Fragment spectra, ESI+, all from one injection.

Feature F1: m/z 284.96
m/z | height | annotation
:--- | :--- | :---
222.968 | 100.00 | 
186.992 | 26.73 | 
160.976 | 14.36 | 
125.000 | 13.96 | 
204.080 | 3.78 | 
98.984 | 2.27 | 
248.984 | 2.10 | C6H12Cl2O4P+ (loss of HCl)
Interpretation: [M+H]+ of Tris(2-chloroethyl) phosphate (C6H12Cl3O4P); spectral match. O=P(OCCCl)(OCCCl)OCCCl No standard was run, so an isomer is possible. Retention time: 4 s.

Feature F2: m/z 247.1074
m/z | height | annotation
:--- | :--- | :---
229.097 | 100.00 | C13H13N2O2+ (loss of H2O)
201.102 | 46.41 | C12H13N2O+ (loss of CH2O2)
205.097 | 37.57 | C11H13N2O2+ (loss of C2H2O)
188.071 | 18.88 | C11H10NO2+ (loss of C2H5NO)
130.065 | 7.80 | C9H8N+ indolylmethyl (quinolinium)
159.092 | 6.65 | C10H11N2+ tryptophan immonium
187.087 | 3.20 | C11H11N2O+ (loss of C2H4O2)
211.087 | 2.01 | C13H11N2O+ (loss of 2 H2O)
Interpretation: Putatively N-Acetyltryptophan (C13H14N2O3, [M+H]+): CC(O)=NC(Cc1c[nH]c2ccccc12)C(=O)O. Retention time: 471 s.

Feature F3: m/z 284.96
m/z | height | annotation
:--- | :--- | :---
222.968 | 100.00 | 
186.992 | 27.49 | 
160.976 | 14.45 | 
125.000 | 13.32 | 
204.077 | 3.57 | 
248.984 | 2.44 | C6H12Cl2O4P+ (loss of HCl)
Interpretation: C6H12Cl3O4P, seen as [M+H]+. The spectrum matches Tris(2-chloroethyl) phosphate, O=P(OCCCl)(OCCCl)OCCCl (MSI level 2). (Organic acids and derivatives > Organic phosphoric acids and derivatives). Retention time: 50 s.

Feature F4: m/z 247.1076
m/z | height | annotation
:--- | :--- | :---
229.096 | 100.00 | C13H13N2O2+ (loss of H2O)
201.102 | 49.24 | C12H13N2O+ (loss of CH2O2)
205.097 | 36.94 | C11H13N2O2+ (loss of C2H2O)
188.070 | 19.13 | C11H10NO2+ (loss of C2H5NO)
130.065 | 7.64 | C9H8N+ indolylmethyl (quinolinium)
159.092 | 6.59 | C10H11N2+ tryptophan immonium
187.086 | 3.27 | C11H11N2O+ (loss of C2H4O2)
211.086 | 2.18 | C13H11N2O+ (loss of 2 H2O)
Interpretation: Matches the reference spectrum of N-Acetyltryptophan. Formula C13H14N2O3, ion [M+H]+, structure CC(O)=NC(Cc1c[nH]c2ccccc12)C(=O)O. Retention time: 440 s.

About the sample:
Species named by the depositors: Bacteria
Instrument: LTQ Orbitrap
Study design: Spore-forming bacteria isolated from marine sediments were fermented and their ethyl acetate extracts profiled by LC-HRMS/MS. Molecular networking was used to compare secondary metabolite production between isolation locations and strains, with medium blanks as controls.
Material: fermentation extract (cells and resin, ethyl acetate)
Method: LTQ Orbitrap positive mode
Strain: isolate KP018
Medium: ISP-2 broth with sea salt
Study: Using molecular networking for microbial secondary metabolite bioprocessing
Tags: Actinomycetes, Bacillus
Accession: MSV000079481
